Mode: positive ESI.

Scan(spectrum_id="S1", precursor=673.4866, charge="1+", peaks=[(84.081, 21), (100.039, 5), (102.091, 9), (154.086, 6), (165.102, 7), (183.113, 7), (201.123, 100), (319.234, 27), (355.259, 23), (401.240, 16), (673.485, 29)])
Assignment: C33H65N6O8+; most likely C33H64N6O8 as [M+H]+. No structure assigned. Eluted at 7.3 min.
Candidates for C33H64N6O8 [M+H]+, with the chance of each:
  CCCCCCCCCC(=O)N(O)CCCCCNC(=O)CCC(=O)N(O)CCCCCNC(=O)CCC(=O)N(O)CCCCCN (in silico): 10%
  CC(C)CCCCCCC(=O)N(O)CCCCCNC(=O)CCC(=O)N(O)CCCCCNC(=O)CCC(=O)N(O)CCCCCN (in silico): 9%
  something else: 81%
Fragment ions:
  84.081: C5H10N+
  100.039: C4H6NO2+
  102.091: C5H12NO+
  154.086: C8H12NO2+
  165.102: C9H13N2O+
  183.113: C9H15N2O2+
  201.123: C9H17N2O3+
  319.234: C14H31N4O4+
  355.259: C19H35N2O4+
  401.240: C18H33N4O6+
  673.485: C33H65N6O8+ precursor

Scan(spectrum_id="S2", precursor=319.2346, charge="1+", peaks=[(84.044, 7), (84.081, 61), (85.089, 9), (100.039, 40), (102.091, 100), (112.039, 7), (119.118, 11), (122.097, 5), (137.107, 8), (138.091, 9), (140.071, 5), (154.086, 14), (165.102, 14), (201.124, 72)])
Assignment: C14H31N4O4+; most likely C14H30N4O4 as [M+H]+. No structure assigned. Eluted at 7.4 min.
Candidates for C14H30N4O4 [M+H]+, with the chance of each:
  NCCCCCN(O)C(=O)CCC(=O)NCCCCCNO (in silico): 17%
  NCCCCCN(O)C(=O)CCC(=O)N(O)CCCCCN (in silico): 4%
  something else: 79%
Fragment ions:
  84.044: C4H6NO+
  84.081: C5H10N+
  100.039: C4H6NO2+
  102.091: C5H12NO+
  112.039: C5H6NO2+
  119.118: C5H15N2O+
  122.097: C8H12N+
  137.107: C8H13N2+
  138.091: C8H12NO+
  140.071: C7H10NO2+
  154.086: C8H12NO2+
  165.102: C9H13N2O+
  201.124: C9H17N2O3+

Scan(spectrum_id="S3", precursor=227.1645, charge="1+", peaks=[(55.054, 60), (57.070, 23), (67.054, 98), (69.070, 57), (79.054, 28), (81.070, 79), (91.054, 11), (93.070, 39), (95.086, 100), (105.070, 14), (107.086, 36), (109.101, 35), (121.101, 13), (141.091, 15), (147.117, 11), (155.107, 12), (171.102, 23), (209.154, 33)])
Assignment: C13H23O3+; most likely C13H22O3 as [M+H]+. No structure assigned. Eluted at 7.7 min.
Fragment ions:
  55.054: C4H7+
  57.070: C4H9+
  67.054: C5H7+
  69.070: C5H9+
  79.054: C6H7+
  81.070: C6H9+
  91.054: C7H7+
  93.070: C7H9+
  95.086: C7H11+
  105.070: C8H9+
  107.086: C8H11+
  109.101: C8H13+
  121.101: C9H13+
  141.091: C8H13O2+ loss of C5H10O
  147.117: C11H15+ loss of C2H8O3
  155.107: C9H15O2+ loss of C4H8O
  171.102: C9H15O3+ loss of C4H8
  209.154: C13H21O2+ loss of H2O

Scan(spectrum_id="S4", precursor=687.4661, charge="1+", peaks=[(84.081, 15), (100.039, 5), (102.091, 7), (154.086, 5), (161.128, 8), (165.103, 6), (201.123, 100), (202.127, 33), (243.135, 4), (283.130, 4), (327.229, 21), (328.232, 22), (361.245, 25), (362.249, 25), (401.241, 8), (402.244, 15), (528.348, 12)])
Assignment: C33H63N6O9+; most likely C33H62N6O9 as [M+H]+. No structure assigned. Eluted at 7.1 min.
Fragment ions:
  84.081: C5H10N+
  100.039: C4H6NO2+
  102.091: C5H12NO+
  154.086: C8H12NO2+
  161.128: C7H17N2O2+
  165.103: C9H13N2O+
  201.123: C9H17N2O3+
  283.130: C14H15N6O+
  361.245: C16H33N4O5+
  362.249: C25H32NO+
  402.244: C15H36N3O9+

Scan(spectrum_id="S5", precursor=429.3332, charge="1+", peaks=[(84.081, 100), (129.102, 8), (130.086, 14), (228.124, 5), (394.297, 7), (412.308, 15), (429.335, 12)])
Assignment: Ion formula C23H45N2O5+; adduct and structure open. Eluted at 7.4 min.
Fragment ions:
  84.081: C5H10N+
  129.102: C6H13N2O+
  130.086: C6H12NO2+
  228.124: C11H18NO4+
  429.335: C23H45N2O5+ precursor

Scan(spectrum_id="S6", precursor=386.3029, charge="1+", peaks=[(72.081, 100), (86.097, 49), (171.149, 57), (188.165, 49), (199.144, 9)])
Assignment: C20H40N3O4+; most likely C20H39N3O4 as [M+H]+. No structure assigned. Eluted at 7.1 min.
Fragment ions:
  72.081: C4H10N+
  86.097: C5H12N+
  171.149: C9H19N2O+
  188.165: C10H22NO2+
  199.144: C10H19N2O2+

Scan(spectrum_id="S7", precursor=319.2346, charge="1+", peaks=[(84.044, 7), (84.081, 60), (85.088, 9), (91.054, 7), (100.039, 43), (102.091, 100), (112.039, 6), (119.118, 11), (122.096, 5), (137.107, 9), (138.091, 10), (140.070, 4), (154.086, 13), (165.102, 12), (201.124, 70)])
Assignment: C14H31N4O4+; most likely C14H30N4O4 as [M+H]+. No structure assigned. Eluted at 7.2 min.
Candidates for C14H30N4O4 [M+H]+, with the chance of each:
  NCCCCCN(O)C(=O)CCC(=O)NCCCCCNO (in silico): 17%
  NCCCCCN(O)C(=O)CCC(=O)N(O)CCCCCN (in silico): 4%
  something else: 79%
Fragment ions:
  84.044: C4H6NO+
  84.081: C5H10N+
  91.054: C7H7+
  100.039: C4H6NO2+
  102.091: C5H12NO+
  112.039: C5H6NO2+
  119.118: C5H15N2O+
  122.096: C8H12N+
  137.107: C8H13N2+
  138.091: C8H12NO+
  140.070: C7H10NO2+
  154.086: C8H12NO2+
  165.102: C9H13N2O+
  201.124: C9H17N2O3+

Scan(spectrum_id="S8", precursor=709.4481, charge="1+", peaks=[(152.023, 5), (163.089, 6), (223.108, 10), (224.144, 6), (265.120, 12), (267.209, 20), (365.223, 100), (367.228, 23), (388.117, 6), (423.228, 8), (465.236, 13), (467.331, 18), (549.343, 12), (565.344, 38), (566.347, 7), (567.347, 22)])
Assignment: C33H62N6NaO9+; most likely C33H62N6O9 as [M+Na]+. No structure assigned. Another ion of the same compound would help confirm this. Eluted at 7.1 min.
Fragment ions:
  223.108: C11H15N2O3+
  224.144: C16H18N+
  467.331: C21H44N6NaO4+
  565.344: C26H48N5NaO7+•
  567.347: C25H48N6NaO7+

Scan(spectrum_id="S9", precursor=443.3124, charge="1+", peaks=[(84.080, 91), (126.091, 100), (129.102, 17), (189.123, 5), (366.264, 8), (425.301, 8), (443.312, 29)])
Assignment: C23H43N2O6+; most likely C23H42N2O6 as [M+H]+. No structure assigned. Likely class: Carboxylic acids and derivatives. Eluted at 7.3 min.
Fragment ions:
  84.080: C5H10N+
  126.091: C7H12NO+
  129.102: C6H13N2O+
  189.123: C8H17N2O3+
  366.264: C21H36NO4+ loss of C2H7NO2
  425.301: C23H41N2O5+ loss of H2O
  443.312: C23H43N2O6+ precursor

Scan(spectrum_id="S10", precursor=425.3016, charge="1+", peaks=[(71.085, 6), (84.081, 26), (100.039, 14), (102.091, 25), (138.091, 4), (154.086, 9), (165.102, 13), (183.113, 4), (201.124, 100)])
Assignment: Ion formula C23H41N2O5+; adduct and structure open. Another ion of the same compound would help confirm this. Eluted at 7.4 min.
Fragment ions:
  71.085: C5H11+
  84.081: C5H10N+
  100.039: C4H6NO2+
  102.091: C5H12NO+
  138.091: C8H12NO+
  154.086: C8H12NO2+
  165.102: C9H13N2O+
  183.113: C9H15N2O2+
  201.124: C9H17N2O3+

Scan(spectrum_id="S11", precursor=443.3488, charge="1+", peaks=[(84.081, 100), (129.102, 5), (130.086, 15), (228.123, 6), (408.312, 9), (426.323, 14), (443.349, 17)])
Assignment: Ion formula C24H47N2O5+; adduct and structure open. Eluted at 7.6 min.
Fragment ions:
  84.081: C5H10N+
  129.102: C6H13N2O+
  130.086: C6H12NO2+
  228.123: C11H18NO4+
  408.312: C24H42NO4+ loss of H2O + NH3
  426.323: C24H44NO5+ loss of NH3
  443.349: C24H47N2O5+ precursor

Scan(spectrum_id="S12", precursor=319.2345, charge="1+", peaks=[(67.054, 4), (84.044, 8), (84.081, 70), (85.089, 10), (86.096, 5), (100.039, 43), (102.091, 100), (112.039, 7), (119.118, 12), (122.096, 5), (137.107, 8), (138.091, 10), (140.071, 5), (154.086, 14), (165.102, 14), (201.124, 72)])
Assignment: C14H31N4O4+; most likely C14H30N4O4 as [M+H]+. No structure assigned. Eluted at 7.0 min.
Candidates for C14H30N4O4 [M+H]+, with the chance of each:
  NCCCCCN(O)C(=O)CCC(=O)NCCCCCNO (in silico): 17%
  NCCCCCN(O)C(=O)CCC(=O)N(O)CCCCCN (in silico): 4%
  something else: 79%
Fragment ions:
  67.054: C5H7+
  84.044: C4H6NO+
  84.081: C5H10N+
  86.096: C5H12N+
  100.039: C4H6NO2+
  102.091: C5H12NO+
  112.039: C5H6NO2+
  119.118: C5H15N2O+
  122.096: C8H12N+
  137.107: C8H13N2+
  138.091: C8H12NO+
  140.071: C7H10NO2+
  154.086: C8H12NO2+
  165.102: C9H13N2O+
  201.124: C9H17N2O3+

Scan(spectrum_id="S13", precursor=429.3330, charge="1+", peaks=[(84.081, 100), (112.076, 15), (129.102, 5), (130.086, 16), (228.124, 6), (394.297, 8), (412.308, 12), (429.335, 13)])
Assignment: C23H45N2O5+; most likely C23H44N2O5 as [M+H]+. No structure assigned. Eluted at 7.3 min.
Fragment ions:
  84.081: C5H10N+
  112.076: C6H10NO+
  129.102: C6H13N2O+
  130.086: C6H12NO2+
  228.124: C11H18NO4+
  394.297: C23H40NO4+ loss of H2O + NH3
  429.335: C23H45N2O5+ precursor

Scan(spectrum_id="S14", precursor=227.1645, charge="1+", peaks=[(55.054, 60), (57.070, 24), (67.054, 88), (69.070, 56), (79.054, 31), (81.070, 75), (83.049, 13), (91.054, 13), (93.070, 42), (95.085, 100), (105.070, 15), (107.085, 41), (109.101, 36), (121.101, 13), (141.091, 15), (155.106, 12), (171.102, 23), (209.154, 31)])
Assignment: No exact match. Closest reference: 12-Hydroxy lauric acid, O=C(O)CCCCCCCCCCCO ([M+H-H2O]+ 199.1693), shifted by +27.9949 (+CO). (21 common, 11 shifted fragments) That gives C13H23O3+. The scaffold is a hypothesis. Eluted at 7.5 min.
Fragment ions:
  55.054: C4H7+
  57.070: C4H9+
  67.054: C5H7+
  69.070: C5H9+
  79.054: C6H7+
  81.070: C6H9+
  83.049: C5H7O+
  91.054: C7H7+
  93.070: C7H9+
  95.085: C7H11+
  105.070: C8H9+
  107.085: C8H11+
  109.101: C8H13+
  121.101: C9H13+
  155.106: C9H15O2+ loss of C4H8O
  171.102: C9H15O3+ loss of C4H8
  209.154: C13H21O2+ loss of H2O

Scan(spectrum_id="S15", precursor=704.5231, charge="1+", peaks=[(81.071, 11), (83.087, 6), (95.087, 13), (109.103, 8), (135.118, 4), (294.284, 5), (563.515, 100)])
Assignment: Ion formula C38H75NO8P+; adduct and structure open. Eluted at 7.3 min.
Fragment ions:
  563.515: C33H72O4P+

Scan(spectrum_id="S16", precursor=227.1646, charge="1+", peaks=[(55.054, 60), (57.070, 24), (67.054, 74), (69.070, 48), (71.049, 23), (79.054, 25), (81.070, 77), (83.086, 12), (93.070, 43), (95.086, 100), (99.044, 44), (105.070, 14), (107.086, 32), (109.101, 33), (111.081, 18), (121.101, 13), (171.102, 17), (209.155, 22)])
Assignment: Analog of Jasmonic acid (CCC=CCC1C(=O)CCC1CC(=O)O); mass difference +16.0313, +CH4. (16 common, 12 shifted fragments) Formula C13H22O3, [M+H]+. The link is tentative. Eluted at 7.2 min.
Fragment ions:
  55.054: C4H7+
  57.070: C4H9+
  67.054: C5H7+
  69.070: C5H9+
  71.049: C4H7O+
  79.054: C6H7+
  81.070: C6H9+
  83.086: C6H11+
  93.070: C7H9+
  95.086: C7H11+
  99.044: C5H7O2+
  105.070: C8H9+
  107.086: C8H11+
  109.101: C8H13+
  111.081: C7H11O+
  121.101: C9H13+

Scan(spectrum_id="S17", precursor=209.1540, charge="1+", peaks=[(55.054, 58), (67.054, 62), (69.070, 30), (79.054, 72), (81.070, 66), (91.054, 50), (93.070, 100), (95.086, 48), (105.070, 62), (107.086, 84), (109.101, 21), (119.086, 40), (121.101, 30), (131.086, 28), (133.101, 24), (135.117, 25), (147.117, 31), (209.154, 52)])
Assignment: Ion formula C13H21O2+; adduct and structure open. Eluted at 7.5 min.
Fragment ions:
  55.054: C4H7+
  67.054: C5H7+
  69.070: C5H9+
  79.054: C6H7+
  81.070: C6H9+
  91.054: C7H7+
  93.070: C7H9+
  95.086: C7H11+
  105.070: C8H9+
  107.086: C8H11+
  109.101: C8H13+
  119.086: C9H11+ loss of C4H10O2
  121.101: C9H13+ loss of C4H8O2
  131.086: C10H11+ loss of C3H10O2
  133.101: C10H13+ loss of C3H8O2
  135.117: C10H15+ loss of C3H6O2
  147.117: C11H15+ loss of C2H6O2
  209.154: C13H21O2+ precursor

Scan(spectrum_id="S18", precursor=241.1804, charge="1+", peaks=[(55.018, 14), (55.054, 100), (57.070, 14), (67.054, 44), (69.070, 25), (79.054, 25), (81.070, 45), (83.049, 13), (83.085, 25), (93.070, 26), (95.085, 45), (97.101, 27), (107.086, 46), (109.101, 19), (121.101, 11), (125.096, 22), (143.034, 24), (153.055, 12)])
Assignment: Level 3: related to the [M+H-H2O]+ ion of 12-Hydroxy lauric acid, O=C(O)CCCCCCCCCCCO, with +C2H2O (+42.0106 Da). (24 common, 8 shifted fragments) Ion formula C14H25O3+. Treat the relationship as a lead only. Eluted at 7.1 min.
Fragment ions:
  55.018: C3H3O+
  55.054: C4H7+
  57.070: C4H9+
  67.054: C5H7+
  69.070: C5H9+
  79.054: C6H7+
  81.070: C6H9+
  83.049: C5H7O+
  83.085: C6H11+
  93.070: C7H9+
  95.085: C7H11+
  97.101: C7H13+
  107.086: C8H11+
  109.101: C8H13+
  121.101: C9H13+
  125.096: C8H13O+

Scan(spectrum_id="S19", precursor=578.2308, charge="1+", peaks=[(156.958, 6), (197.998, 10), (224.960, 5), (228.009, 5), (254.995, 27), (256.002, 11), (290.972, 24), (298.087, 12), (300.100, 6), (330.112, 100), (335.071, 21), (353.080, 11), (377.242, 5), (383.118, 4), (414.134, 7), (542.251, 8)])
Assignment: No annotation. Eluted at 7.5 min.

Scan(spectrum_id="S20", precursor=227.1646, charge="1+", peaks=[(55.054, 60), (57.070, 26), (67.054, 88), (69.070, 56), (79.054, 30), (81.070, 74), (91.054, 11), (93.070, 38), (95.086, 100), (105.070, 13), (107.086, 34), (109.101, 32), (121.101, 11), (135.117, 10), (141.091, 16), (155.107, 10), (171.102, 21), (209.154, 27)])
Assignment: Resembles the [M+H]+ spectrum of FA 18:3;O (m/z 295.2268); the precursor differs by -C5H8. 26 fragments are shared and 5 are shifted. So [M+H]+ of C13H22O3. The formula is firmer than the structure. Eluted at 7.5 min.
Fragment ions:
  55.054: C4H7+
  57.070: C4H9+
  67.054: C5H7+
  69.070: C5H9+
  79.054: C6H7+
  81.070: C6H9+
  91.054: C7H7+
  93.070: C7H9+
  95.086: C7H11+
  105.070: C8H9+
  107.086: C8H11+
  109.101: C8H13+
  121.101: C9H13+
  135.117: C10H15+ loss of C3H8O3
  209.154: C13H21O2+ loss of H2O

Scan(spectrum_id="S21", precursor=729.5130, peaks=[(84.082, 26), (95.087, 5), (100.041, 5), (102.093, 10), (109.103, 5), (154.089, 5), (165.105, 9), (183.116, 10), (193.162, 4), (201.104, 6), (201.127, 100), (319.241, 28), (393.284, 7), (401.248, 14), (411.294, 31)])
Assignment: No confident match or formula. Eluted at 7.1 min.

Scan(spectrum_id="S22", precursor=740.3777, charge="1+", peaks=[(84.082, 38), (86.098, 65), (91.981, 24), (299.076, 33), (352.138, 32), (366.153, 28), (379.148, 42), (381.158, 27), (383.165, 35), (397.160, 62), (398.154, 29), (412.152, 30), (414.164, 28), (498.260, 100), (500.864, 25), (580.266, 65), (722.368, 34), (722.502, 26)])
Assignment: Unknown. Eluted at 7.2 min.

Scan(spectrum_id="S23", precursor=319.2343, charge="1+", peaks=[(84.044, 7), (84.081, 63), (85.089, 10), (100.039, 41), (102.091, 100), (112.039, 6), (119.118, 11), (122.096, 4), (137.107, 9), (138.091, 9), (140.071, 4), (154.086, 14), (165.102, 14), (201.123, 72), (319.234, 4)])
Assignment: C14H31N4O4+; most likely C14H30N4O4 as [M+H]+. No structure assigned. Eluted at 7.3 min.
Candidates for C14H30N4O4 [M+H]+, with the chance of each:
  NCCCCCN(O)C(=O)CCC(=O)NCCCCCNO (in silico): 17%
  NCCCCCN(O)C(=O)CCC(=O)N(O)CCCCCN (in silico): 4%
  something else: 79%
Fragment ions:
  84.044: C4H6NO+
  84.081: C5H10N+
  100.039: C4H6NO2+
  102.091: C5H12NO+
  112.039: C5H6NO2+
  119.118: C5H15N2O+
  122.096: C8H12N+
  137.107: C8H13N2+
  138.091: C8H12NO+
  140.071: C7H10NO2+
  154.086: C8H12NO2+
  165.102: C9H13N2O+
  201.123: C9H17N2O3+
  319.234: C14H31N4O4+ precursor

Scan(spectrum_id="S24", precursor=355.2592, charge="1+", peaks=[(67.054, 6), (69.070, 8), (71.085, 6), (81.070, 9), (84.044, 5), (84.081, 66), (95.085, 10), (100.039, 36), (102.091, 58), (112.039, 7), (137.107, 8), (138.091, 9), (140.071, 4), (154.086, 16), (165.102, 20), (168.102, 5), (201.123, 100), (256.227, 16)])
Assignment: Tentative composition C19H35N2O4+. Eluted at 7.4 min.
Fragment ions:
  67.054: C5H7+
  69.070: C5H9+
  71.085: C5H11+
  81.070: C6H9+
  84.044: C4H6NO+
  84.081: C5H10N+
  95.085: C7H11+
  100.039: C4H6NO2+
  102.091: C5H12NO+
  112.039: C5H6NO2+
  137.107: C8H13N2+
  138.091: C8H12NO+
  140.071: C7H10NO2+
  154.086: C8H12NO2+
  165.102: C9H13N2O+
  168.102: C9H14NO2+
  201.123: C9H17N2O3+
  256.227: C15H30NO2+ loss of C4H5NO2

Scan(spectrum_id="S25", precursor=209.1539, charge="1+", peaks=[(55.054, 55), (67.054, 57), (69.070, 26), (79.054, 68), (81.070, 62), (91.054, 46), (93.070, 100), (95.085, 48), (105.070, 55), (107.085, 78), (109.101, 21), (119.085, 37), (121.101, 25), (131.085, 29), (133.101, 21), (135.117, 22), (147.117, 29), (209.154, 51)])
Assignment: Ion formula C13H21O2+; adduct and structure open. Eluted at 7.5 min.
Fragment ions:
  55.054: C4H7+
  67.054: C5H7+
  69.070: C5H9+
  79.054: C6H7+
  81.070: C6H9+
  91.054: C7H7+
  93.070: C7H9+
  95.085: C7H11+
  105.070: C8H9+
  107.085: C8H11+
  109.101: C8H13+
  119.085: C9H11+ loss of C4H10O2
  121.101: C9H13+ loss of C4H8O2
  131.085: C10H11+ loss of C3H10O2
  133.101: C10H13+ loss of C3H8O2
  135.117: C10H15+ loss of C3H6O2
  147.117: C11H15+ loss of C2H6O2
  209.154: C13H21O2+ precursor

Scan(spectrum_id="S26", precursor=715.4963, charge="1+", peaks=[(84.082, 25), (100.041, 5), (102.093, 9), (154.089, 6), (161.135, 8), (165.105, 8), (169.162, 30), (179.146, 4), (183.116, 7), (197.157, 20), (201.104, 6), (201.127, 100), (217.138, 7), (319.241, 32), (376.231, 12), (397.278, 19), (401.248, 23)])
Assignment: Unassigned. Eluted at 7.0 min.

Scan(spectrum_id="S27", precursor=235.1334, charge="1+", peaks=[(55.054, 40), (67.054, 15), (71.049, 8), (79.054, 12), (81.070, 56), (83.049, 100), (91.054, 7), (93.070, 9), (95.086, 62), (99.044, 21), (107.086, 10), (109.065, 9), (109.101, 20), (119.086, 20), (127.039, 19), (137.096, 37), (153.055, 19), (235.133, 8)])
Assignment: Ion formula C14H19O3+; adduct and structure open. Eluted at 7.0 min.
Fragment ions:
  55.054: C4H7+
  67.054: C5H7+
  71.049: C4H7O+
  79.054: C6H7+
  81.070: C6H9+
  83.049: C5H7O+
  91.054: C7H7+
  93.070: C7H9+
  95.086: C7H11+
  99.044: C5H7O2+
  107.086: C8H11+
  109.065: C7H9O+
  109.101: C8H13+
  119.086: C9H11+
  127.039: C6H7O3+
  137.096: C9H13O+ loss of C5H6O2
  153.055: C8H9O3+ loss of C6H10
  235.133: C14H19O3+ precursor

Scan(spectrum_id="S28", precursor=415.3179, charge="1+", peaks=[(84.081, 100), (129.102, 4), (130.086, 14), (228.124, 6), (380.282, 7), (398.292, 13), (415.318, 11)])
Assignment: C22H43N2O5+; most likely C22H42N2O5 as [M+H]+. No structure assigned. Eluted at 7.1 min.
Fragment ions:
  84.081: C5H10N+
  129.102: C6H13N2O+
  130.086: C6H12NO2+
  228.124: C11H18NO4+
  415.318: C22H43N2O5+ precursor

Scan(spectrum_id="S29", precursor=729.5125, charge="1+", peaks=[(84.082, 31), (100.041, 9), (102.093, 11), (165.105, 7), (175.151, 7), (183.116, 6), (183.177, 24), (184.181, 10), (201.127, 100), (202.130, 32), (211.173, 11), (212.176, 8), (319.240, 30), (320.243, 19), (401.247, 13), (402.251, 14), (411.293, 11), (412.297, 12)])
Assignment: No annotation. Eluted at 7.6 min.

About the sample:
Organism or sample type: Streptomyces coelicolor
Mass spectrometer: Orbitrap ID-X
Extract: butanol
Method: Orbitrap ID-X LC-MS/MS
Study: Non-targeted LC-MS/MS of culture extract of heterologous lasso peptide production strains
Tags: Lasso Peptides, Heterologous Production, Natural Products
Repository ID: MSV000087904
